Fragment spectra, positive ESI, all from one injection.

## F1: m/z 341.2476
strong (>30%): 341.247 [C23H33O2+ (precursor)]
medium (5-30%): 81.070 [C6H9+] 95.086 [C7H11+] 105.070 [C8H9+] 107.085 [C8H11+] 119.086 [C9H11+] 131.085 [C10H11+] 133.101 [C10H13+] 145.101 [C11H13+] 147.117 [C11H15+] 159.117 [C12H15+] 185.133 [C14H17+] 199.148 [C15H19+] 323.236 [C23H31O+ loss of H2O]
Which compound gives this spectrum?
Ion formula C23H33O2+; adduct and structure open. Estimated probability 1.00. Observed at 4.8 min.

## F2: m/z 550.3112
strong (>30%): 104.107 [C5H14NO+] 184.074 [C5H15NO4P+]
medium (5-30%): 60.081 [C3H10N+] 86.097 [C5H12N+] 125.000 [C2H6O4P+] 550.312 [C26H49NO9P+ (precursor)]
Best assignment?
Ion formula C26H49NO9P+; adduct and structure open. Estimated probability 0.93. Observed at 4.8 min.

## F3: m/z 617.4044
strong (>30%): 81.070 [C6H9+] 95.086 [C7H11+] 107.085 [C8H11+] 109.101 [C8H13+] 119.085 [C9H11+] 121.101 [C9H13+] 133.101 [C10H13+] 135.117 [C10H15+] 147.117 [C11H15+] 149.132 [C11H17+] 161.132 [C12H17+] 177.164 [C13H21+] 189.164 [C14H21+] 203.179 [C15H23+]
What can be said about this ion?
Ion formula C36H57O8+; adduct and structure open. Estimated probability 1.00. Observed at 5.1 min.
Structure candidates for C36H58O9 [M+H-H2O]+, most likely first: 0.22 soyasapogenol B 3-O-beta-glucuronide, CC1(C)CC(O)C2(C)CCC3(C)C(=CCC4C5(C)CCC(OC6OC(C(=O)O)C(O)C(O)C6O)C(C)(CO)C5CCC43C)C2C1 | 0.78 other

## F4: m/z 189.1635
strong (>30%): 119.086 [C9H11+ loss of C5H10] 133.101 [C10H13+ loss of C4H8] 149.023 189.164 [C14H21+ (precursor)]
medium (5-30%): 81.070 [C6H9+] 91.054 [C7H7+ loss of C7H14] 95.086 [C7H11+ loss of C7H10] 105.070 [C8H9+ loss of C6H12] 107.085 [C8H11+ loss of C6H10] 109.101 [C8H13+ loss of C6H8] 121.101 [C9H13+ loss of C5H8] 147.117 [C11H15+ loss of C3H6] 161.133 [C12H17+ loss of C2H4]
weak (<5%): 93.070 [C7H9+ loss of C7H12]
Which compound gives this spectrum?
Ion formula C14H21+; adduct and structure open. Estimated probability 1.00. Observed at 5.0 min.

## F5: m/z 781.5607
strong (>30%): 355.263 [C24H35O2+] 373.274 [C24H37O3+]
medium (5-30%): 159.117 [C12H15+] 213.164 [C16H21+] 337.252 [C24H33O+] 356.266
weak (<5%): 95.086 107.086 133.101 145.101 [C11H13+] 147.117 199.148 245.154 [C16H21O2+] 319.242
Best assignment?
Ion formula C48H77O8+; adduct and structure open. Estimated probability 1.00. Observed at 5.0 min.

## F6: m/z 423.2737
strong (>30%): 95.086 [C7H11+] 405.264 [C24H37O5+ loss of H2O]
medium (5-30%): 81.070 [C6H9+] 93.070 [C7H9+] 105.070 [C8H9+] 107.086 [C8H11+] 109.101 [C8H13+] 121.101 [C9H13+] 133.101 [C10H13+] 145.101 [C11H13+] 147.117 [C11H15+] 159.117 [C12H15+] 341.248 [C23H33O2+ loss of CH6O4] 351.232 [C24H31O2+ loss of H8O4]
Identity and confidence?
C24H39O6+; most likely C24H38O6 as [M+H]+. No structure assigned. Estimated probability 0.93. Observed at 4.9 min.

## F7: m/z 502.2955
strong (>30%): 502.296 [C27H45NNaO4S+ (precursor)]
medium (5-30%): 170.100 [C9H16NS+] 446.157
weak (<5%): 81.070 [C6H9+] 95.086 [C7H11+] 107.049 [C7H7O+] 119.086 [C9H11+] 121.101 [C9H13+] 131.048 [C9H7O+] 133.101 [C10H13+] 145.101 [C11H13+] 283.096 [C12H20NaO4S+] 303.137 485.332
What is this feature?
C27H45NNaO4S+; most likely C27H45NO4S as [M+Na]+. No structure assigned. Class: Steroids and steroid derivatives. This ion alone may not settle the call. Estimated probability 0.90. Observed at 4.8 min.

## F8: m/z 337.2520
strong (>30%): 209.133 [C16H17+] 227.143 [C16H19O+] 319.242 [C24H31+ loss of H2O] 337.253 [C24H33O+ (precursor)]
medium (5-30%): 85.065 [C5H9O+] 171.117 [C13H15+] 183.117 [C14H15+] 199.148 [C15H19+] 210.136 211.148 [C16H19+] 223.148 [C17H19+] 237.164 [C18H21+] 293.226 [C22H29+ loss of C2H4O] 320.245
Identity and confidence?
Tentative composition C24H33O+. Estimated probability 0.84. Observed at 4.9 min.

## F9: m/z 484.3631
strong (>30%): 413.305 [C27H41O3+ loss of H9NO3]
medium (5-30%): 81.070 [C6H9+] 95.086 [C7H11+] 104.107 107.085 [C8H11+] 151.076 [C9H11O2+] 152.078 159.117 [C12H15+] 173.132 [C13H17+] 184.073 [C9H12O4+•] 213.162 414.310 431.316 [C27H43O4+ loss of 2 H2O + NH3] 443.241
Identity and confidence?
Ion formula C27H50NO6+; adduct and structure open. Estimated probability 0.97. Observed at 5.0 min.

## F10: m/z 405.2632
strong (>30%): 95.086 [C7H11+] 405.264 [C24H37O5+ (precursor)]
medium (5-30%): 81.070 [C6H9+] 93.070 [C7H9+] 105.070 [C8H9+] 107.086 [C8H11+] 121.101 [C9H13+] 133.101 [C10H13+] 145.101 [C11H13+] 147.117 [C11H15+] 159.117 [C12H15+] 341.247 [C23H33O2+ loss of CH2O2 + H2O] 351.232 [C24H31O2+ loss of 3 H2O] 369.242 [C24H33O3+ loss of 2 H2O]
What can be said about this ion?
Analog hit: 12-Ketolithocholic acid | CC(CCC(=O)O)C1CCC2C3CCC4CC(O)CCC4(C)C3CC(=O)C12C | [M+H]+ | delta +13.9793 | +O -H2. Ion C24H37O5+, neutral C24H36O5. The scaffold is a hypothesis. Co-elutes with F6, which gives this ion as a fragment: possibly formed in the source. Observed at 4.9 min.

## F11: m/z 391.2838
strong (>30%): 355.263 [C24H35O2+ loss of 2 H2O]
medium (5-30%): 81.070 95.086 [C7H11+] 107.086 [C8H11+] 145.101 [C11H13+] 147.117 [C11H15+] 159.117 [C12H15+] 199.148 [C15H19+] 213.164 [C16H21+] 245.154 [C16H21O2+] 309.257 [C23H33+ loss of CH6O4] 319.242 [C24H31+ loss of H8O4] 337.252 [C24H33O+ loss of 3 H2O] 356.267
Which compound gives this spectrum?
[M+H-H2O]+ of cholic acid (C24H40O5); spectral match. CC(CCC(=O)O)C1CCC2C3C(O)CC4CC(O)CCC4(C)C3CC(O)C12C The spectrum does not separate it from 1,3,12-Trihydroxycholan-24-oic acid (CC(CCC(=O)O)C1CCC2C3CCC4CC(O)CC(O)C4(C)C3CC(O)C12C). Observed at 5.0 min.

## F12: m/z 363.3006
strong (>30%): 69.070 [C5H9+] 72.081 [C4H10N+] 292.227 [C18H30NO2+ loss of C4H9N] 346.274 [C22H36NO2+ loss of NH3] 363.301 [C22H39N2O2+ (precursor)]
medium (5-30%): 83.086 [C6H11+] 135.080 [C9H11O+] 151.075 [C9H11O2+] 163.075 [C10H11O2+] 175.112 [C12H15O+] 229.195 [C17H25+] 247.205 [C17H27O+] 257.190 275.200 [C18H27O2+ loss of C4H12N2]
Annotation?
C22H39N2O2+; most likely C22H38N2O2 as [M+H]+. No structure assigned. Estimated probability 0.81. Observed at 4.9 min.

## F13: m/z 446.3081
strong (>30%): 75.027 [C3H7S+] 428.298 [C27H42NOS+ loss of H2O]
medium (5-30%): 92.053 [C3H10NS+] 159.117 [C12H15+] 174.095 [C8H16NOS+] 199.148 [C15H19+] 209.133 [C16H17+] 213.164 [C16H21+] 227.144 [C16H19O+] 227.179 [C17H23+] 319.242 [C24H31+] 337.252 [C24H33O+] 429.302 446.308 [C27H44NO2S+ (precursor)]
What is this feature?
Tentative composition C27H44NO2S+. Estimated probability 0.72. Observed at 5.1 min.
Structure candidates, most likely first: 0.17 CSCCNC(=O)CCC(C)C1CCC2C3C(O)C(O)C4CC(O)CCC4(C)C3CCC12C as [M+H-2H2O]+ | 0.06 CSCCNC(=O)CCC(C)C1CCC2C3C(O)CC4CC(=O)CCC4(C)C3CCC12C as [M+H-H2O]+ (in silico) | 0.77 other

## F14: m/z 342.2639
strong (>30%): 85.029 [C4H5O2+] 342.264 [C19H36NO4+ (precursor)]
medium (5-30%): 60.081 [C3H10N+] 157.050 [C7H9O4+] 181.159 [C12H21O+] 283.190 [C16H27O4+ loss of C3H9N]
weak (<5%): 81.070 83.086 95.086 97.101 107.085 109.101 121.101 163.148
What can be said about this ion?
Lipid: CAR 12:1 (C19H35NO4, [M+H]+). Observed at 5.0 min.

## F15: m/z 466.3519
strong (>30%): 395.295 [C27H39O2+ loss of H9NO3] 413.305 [C27H41O3+ loss of 2 H2O + NH3]
medium (5-30%): 145.101 [C11H13+] 159.117 [C12H15+] 269.190 414.309
weak (<5%): 81.070 [C6H9+] 95.086 [C7H11+] 97.101 [C7H13+] 108.048 109.101 [C8H13+] 253.194 [C19H25+] 377.284 [C27H37O+ loss of H11NO4] 396.300
Which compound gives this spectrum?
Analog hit: trihydroxycholestanoic acid | CC(CCCC(C)C1CCC2C3C(O)CC4CC(O)CCC4(C)C3CC(O)C12C)C(=O)O | [M+NH4]+ | delta -2.0157 | -H2. Likely C27H44O5, observed as [M+NH4]+. Probably two fewer hydrogens (one more ring or double bond); the site is not known. The scaffold is a hypothesis. Observed at 4.9 min.

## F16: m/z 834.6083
strong (>30%): 355.263 [C24H35O2+] 373.274 [C24H37O3+]
medium (5-30%): 319.242 [C24H31+] 337.251 356.267 374.276 426.322 [C24H44NO5+]
weak (<5%): 159.117 213.165 245.154 [C16H21O2+] 391.283
Identity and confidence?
Ion formula C48H84NO10+; adduct and structure open. Estimated probability 0.95. Observed at 5.0 min.

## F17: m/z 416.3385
strong (>30%): 85.029 [C4H5O2+] 95.086 [C7H11+] 118.086 [C5H12NO2+] 167.070 [C9H11O3+] 397.311 416.336 [C23H46NO5+ (precursor)]
medium (5-30%): 81.070 [C6H9+] 107.085 [C8H11+] 109.101 [C8H13+] 145.102 [C11H13+] 147.117 [C11H15+] 159.117 [C12H15+] 181.049 398.314
Best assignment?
[M+H]+ of CAR 16:0;O, C23H45NO5 (rule-based lipid annotation). Only the carbons, unsaturation and extra oxygens of the chain are known. Observed at 5.1 min.

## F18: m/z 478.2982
strong (>30%): 75.027 [C3H7S+] 478.298 [C27H44NO4S+ (precursor)]
medium (5-30%): 92.053 [C3H10NS+] 197.133 [C15H17+] 199.148 [C15H19+] 209.133 [C16H17+] 243.138 305.226 323.237 333.222 [C24H29O+] 351.232 [C24H31O2+] 369.242 460.288 [C27H42NO3S+ loss of H2O]
weak (<5%): 227.143 [C16H19O+]
What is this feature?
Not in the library, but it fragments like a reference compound (CSCCNC1CCC2(C)C(C1)CC(O)C1C2CC(O)C2(C)C(C(C)CCC(=O)O)CCC12) offset by -4.0313 = -H4. Ion C27H44NO4S+, neutral C27H43NO4S. The formula is firmer than the structure. Observed at 4.9 min.

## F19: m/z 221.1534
strong (>30%): 81.070 [C6H9+] 93.070 [C7H9+] 95.086 [C7H11+] 105.070 [C8H9+] 107.086 [C8H11+] 109.101 [C8H13+] 119.086 [C9H11+] 133.101 [C10H13+ loss of C4H8O2] 161.133 [C12H17+ loss of C2H4O2] 163.148 [C12H19+ loss of C2H2O2] 203.179 221.154 [C14H21O2+ (precursor)]
medium (5-30%): 121.101 [C9H13+] 147.117 [C11H15+ loss of C3H6O2]
Annotation?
Ion formula C14H21O2+; adduct and structure open. Estimated probability 1.00. Observed at 5.0 min.

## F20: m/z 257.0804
strong (>30%): 131.049 [C9H7O+] 153.018 [C7H5O4+] 257.081 [C15H13O4+ (precursor)]
medium (5-30%): 81.070 93.070 [C7H9+] 95.085 105.070 [C8H9+] 109.101 131.086 145.101 147.117 159.117 161.133 239.179
Identity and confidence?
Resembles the [M+H]+ spectrum of 5-hydroxy-7-methoxy-2-phenyl-2,3-dihydrochromen-4-one (COc1cc(O)c2c(c1)OC(c1ccccc1)CC2=O, m/z 271.0965); the precursor differs by -CH2. Likely C15H12O4, observed as [M+H]+. The link is tentative. Observed at 5.1 min.

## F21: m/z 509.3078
strong (>30%): 185.042 [C6H10NaO5+] 347.256 [C20H36NaO3+] 509.308 [C26H46NaO8+ (precursor)]
medium (5-30%): 348.261 447.308 [C25H44NaO5+ loss of CH2O3]
weak (<5%): 81.070 85.028 95.086 109.101 491.301
What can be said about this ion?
C26H46NaO8+; most likely C26H46O8 as [M+Na]+. No structure assigned. Estimated probability 0.98. Observed at 4.8 min.

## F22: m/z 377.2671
strong (>30%): 359.258 [C23H35O3+ loss of H2O]
medium (5-30%): 70.065 81.070 [C6H9+] 93.070 [C7H9+] 95.086 [C7H11+] 105.070 [C8H9+] 119.085 [C9H11+] 121.101 [C9H13+] 133.100 [C10H13+] 135.117 [C10H15+] 241.158 323.237 [C23H31O+ loss of 3 H2O] 341.249 359.218
Which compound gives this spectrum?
Ion formula C23H37O4+; adduct and structure open. Estimated probability 1.00. Observed at 5.1 min.

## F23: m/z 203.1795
strong (>30%): 95.086 [C7H11+] 133.101 [C10H13+ loss of C5H10] 147.117 [C11H15+ loss of C4H8] 203.180 [C15H23+ (precursor)]
medium (5-30%): 69.070 [C5H9+] 81.070 [C6H9+] 93.070 [C7H9+] 105.070 [C8H9+ loss of C7H14] 107.085 [C8H11+ loss of C7H12] 109.101 [C8H13+ loss of C7H10] 119.086 [C9H11+ loss of C6H12] 121.101 [C9H13+ loss of C6H10] 161.133 [C12H17+ loss of C3H6] 175.148 [C13H19+ loss of C2H4]
What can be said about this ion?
Ion formula C15H23+; adduct and structure open. Estimated probability 1.00. Observed at 5.0 min.

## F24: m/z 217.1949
strong (>30%): 95.086 [C7H11+] 109.101 [C8H13+] 161.133 [C12H17+ loss of C4H8] 217.195 [C16H25+ (precursor)]
medium (5-30%): 81.070 [C6H9+] 105.070 [C8H9+] 107.085 [C8H11+] 119.086 [C9H11+ loss of C7H14] 121.101 [C9H13+ loss of C7H12] 123.117 [C9H15+ loss of C7H10] 133.101 [C10H13+ loss of C6H12] 147.117 [C11H15+ loss of C5H10] 175.148 [C13H19+ loss of C3H6] 199.148
Annotation?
Ion formula C16H25+; adduct and structure open. Estimated probability 1.00. Observed at 5.0 min.

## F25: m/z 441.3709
strong (>30%): 81.070 [C6H9+] 95.086 [C7H11+] 107.086 [C8H11+] 109.101 [C8H13+] 121.101 [C9H13+] 123.117 [C9H15+] 130.050 133.101 [C10H13+] 135.117 [C10H15+] 139.112 [C9H15O+] 149.133 [C11H17+] 161.133 [C12H17+] 184.074
medium (5-30%): 203.179 [C15H23+]
Best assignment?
The ion is best explained as C30H49O2+. Observed at 4.9 min.

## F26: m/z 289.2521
strong (>30%): 69.070 [C5H9+] 81.070 [C6H9+] 93.070 [C7H9+] 95.086 [C7H11+] 107.086 [C8H11+] 121.101 [C9H13+] 289.251 [C20H33O+ (precursor)]
medium (5-30%): 55.055 [C4H7+] 107.049 [C7H7O+] 109.101 [C8H13+] 119.085 [C9H11+] 133.102 [C10H13+] 147.117 [C11H15+] 149.132 [C11H17+]
What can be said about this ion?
Ion formula C20H33O+; adduct and structure open. Estimated probability 1.00. Observed at 4.9 min.

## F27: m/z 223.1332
strong (>30%): 95.086 [C7H11+] 109.101 [C8H13+] 163.148 223.133 [C13H19O3+ (precursor)]
medium (5-30%): 67.055 [C5H7+] 79.054 [C6H7+] 81.070 [C6H9+] 93.070 [C7H9+] 107.086 [C8H11+] 121.101 [C9H13+] 135.117 [C10H15+ loss of C3H4O3] 162.055 181.101 205.158
What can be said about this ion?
C13H19O3+; most likely C13H18O3 as [M+H]+. No structure assigned. Estimated probability 0.74. Observed at 4.9 min.

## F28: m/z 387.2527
strong (>30%): 95.086 [C7H11+] 109.101 [C8H13+] 311.200 [C21H27O2+ loss of C3H8O2] 369.243 [C24H33O3+ loss of H2O]
medium (5-30%): 60.081 67.055 [C5H7+] 81.070 [C6H9+] 83.086 [C6H11+] 85.029 [C4H5O2+] 155.086 [C12H11+] 165.164 [C12H21+] 173.096 [C12H13O+] 183.174 [C12H23O+] 387.252 [C24H35O4+ (precursor)]
Which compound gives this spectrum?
Ion formula C24H35O4+; adduct and structure open. Estimated probability 0.98. Observed at 5.1 min.

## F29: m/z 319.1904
strong (>30%): 165.091 [C10H13O2+] 203.107 [C13H15O2+] 301.180 [C19H25O3+ loss of H2O] 319.190 [C19H27O4+ (precursor)]
medium (5-30%): 93.070 [C7H9+] 107.085 [C8H11+] 123.044 [C7H7O2+] 163.075 [C10H11O2+] 175.076 [C11H11O2+] 219.102 [C13H15O3+] 259.132 [C16H19O3+ loss of C3H8O] 277.143 [C16H21O4+ loss of C3H6] 283.171 301.215
Annotation?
Ion formula C19H27O4+; adduct and structure open. Estimated probability 1.00. Observed at 4.8 min.

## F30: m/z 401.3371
strong (>30%): 70.065 [C4H8N+] 336.290 [C21H38NO2+ loss of CH7NO2] 365.317 [C22H41N2O2+ loss of 2 H2O] 383.328 [C22H43N2O3+ loss of H2O]
medium (5-30%): 58.066 [C3H8N+] 81.070 [C6H9+] 88.076 [C4H10NO+] 95.086 [C7H11+] 109.101 [C8H13+] 121.101 [C9H13+] 135.117 [C10H15+] 233.227 318.281 401.338 [C22H45N2O4+ (precursor)]
Annotation?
C22H45N2O4+; most likely C22H44N2O4 as [M+H]+. No structure assigned. Estimated probability 0.95. Observed at 4.8 min.

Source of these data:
Source: Homo sapiens
Mass spectrometer: Q Exactive
Preparation in this study: Fecal samples resuspended in 5 or 50 percent ACN or MeOH; Q Exactive LC-MS/MS.
Study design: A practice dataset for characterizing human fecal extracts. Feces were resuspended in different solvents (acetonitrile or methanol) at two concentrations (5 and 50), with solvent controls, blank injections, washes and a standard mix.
Sample: material: feces; extract: 50% acetonitrile
Study: Fecal characterization test dataset
